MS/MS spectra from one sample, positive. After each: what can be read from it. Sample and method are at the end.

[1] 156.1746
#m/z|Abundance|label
156.1747|100|precursor
83.0861|63|C6H11+ loss of C4H11N
97.1016|23|C7H13+ loss of C3H9N
71.0862|4|C5H11+ loss of C5H11N
114.1280|2|
81.0704|1|
Composition C10H22N+; not identified further. Estimated probability 1.00. RT 9.4 min.

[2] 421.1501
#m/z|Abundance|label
247.1076|100|C13H15N2O3+
219.1128|52|C12H15N2O2+
188.0706|33|C11H10NO2+
421.1510|19|precursor
125.0711|15|C6H9N2O+
113.0712|15|C5H9N2O+
217.0972|13|C12H13N2O2+
191.1178|13|C11H15N2O+
245.0919|11|C13H13N2O3+
130.0652|10|C9H8N+ indolylmethyl (quinolinium)
107.0494|8|C7H7O+
246.0998|8|
160.0757|6|C10H10NO+
148.0756|6|C9H10NO+
175.0502|5|C9H7N2O2+
204.0891|4|
150.0913|4|C9H12NO+
231.0771|3|C12H11N2O3+
Level 2: C22H20N4O5 | [M+H]+ | CN1C(=O)C(Cc2c[nH]c3cccc([N+](=O)[O-])c23)N(C)C(=O)C1=Cc1cccc(O)c1. RT 9.3 min.

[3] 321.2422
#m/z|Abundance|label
151.1117|100|C10H15O+
127.1118|25|C8H15O+
107.0858|25|C8H11+
303.2314|21|C20H31O2+ loss of H2O
183.1378|21|C11H19O2+
93.0703|16|C7H9+
217.1585|15|C15H21O+
155.1065|14|C9H15O2+
133.1012|12|C10H13+
321.2423|11|precursor
105.0702|11|C8H9+
81.0704|11|C6H9+
109.1014|10|C8H13+
285.2209|9|C20H29O+ loss of 2 H2O
159.1167|9|C12H15+
199.1480|8|
99.0808|8|C6H11O+
95.0859|8|C7H11+
Composition C20H33O3+; not identified further. Estimated probability 1.00. RT 9.3 min.

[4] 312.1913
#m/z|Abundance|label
312.1921|100|precursor
233.1647|76|C14H21N2O+ loss of CH5NO3
251.1752|62|C14H23N2O2+ loss of CH3NO2
205.1698|36|C13H21N2+
191.1542|23|C12H19N2+
295.1651|20|C15H23N2O4+ loss of NH3
294.1819|11|C15H24N3O3+ loss of H2O
207.1490|10|C12H19N2O+
215.1542|9|C14H19N2+ loss of CH7NO4
178.1463|8|C11H18N2+•
148.0994|7|
135.0916|6|C8H11N2+
269.1858|6|C14H25N2O3+ loss of HNCO
159.0917|6|C10H11N2+
122.0840|5|
203.1542|4|C13H19N2+
121.0762|4|C7H9N2+
177.1023|4|C10H13N2O+
Composition C15H26N3O4+; not identified further. Estimated probability 0.99. RT 9.3 min.

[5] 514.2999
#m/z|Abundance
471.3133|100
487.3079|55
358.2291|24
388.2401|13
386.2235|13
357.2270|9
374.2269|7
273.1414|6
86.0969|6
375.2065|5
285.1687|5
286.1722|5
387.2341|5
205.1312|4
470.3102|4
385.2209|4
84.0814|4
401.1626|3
Unassigned. RT 9.3 min.

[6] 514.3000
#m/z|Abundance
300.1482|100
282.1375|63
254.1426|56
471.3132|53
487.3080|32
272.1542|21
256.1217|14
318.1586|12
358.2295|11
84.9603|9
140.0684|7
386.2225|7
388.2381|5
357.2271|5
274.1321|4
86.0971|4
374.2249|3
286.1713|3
No annotation. RT 9.4 min.

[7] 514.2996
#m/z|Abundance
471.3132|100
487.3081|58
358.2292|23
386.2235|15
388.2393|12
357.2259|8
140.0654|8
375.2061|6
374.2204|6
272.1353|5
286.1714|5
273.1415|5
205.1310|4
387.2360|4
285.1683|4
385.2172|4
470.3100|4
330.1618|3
Unknown. RT 9.3 min.

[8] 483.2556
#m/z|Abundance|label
422.2596|100|C21H36N5O2S+ loss of CFNO
284.1188|94|
283.1146|86|C11H16FN6S+
178.0863|83|C10H12NO2+
151.0730|65|
338.1647|65|C15H24N5O2S+
466.2465|60|
130.0653|56|C9H8N+
86.0970|56|C5H12N+
320.1557|53|
223.1299|53|C9H15N6O+
221.1146|42|C9H13N6O+
105.0702|39|
222.1181|38|C7H17FN5S+
224.1335|31|C7H19FN5S+
152.0757|28|
81.0702|27|C6H9+
95.0857|25|C7H11+
Level 4: C22H36FN6O3S+. RT 9.4 min.

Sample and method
Species: Streptomyces scabiei
Acquired on: Q Exactive
Run details: strain: 87.22; genotype: wild type; extract: ethyl acetate; medium: modified MYM agar
Data set: Streptomyces scabiei 87.22 MYMm/YMSm/OBA positive and negative ionization mode
Keywords: plant pathogen Streptomyces scabiei
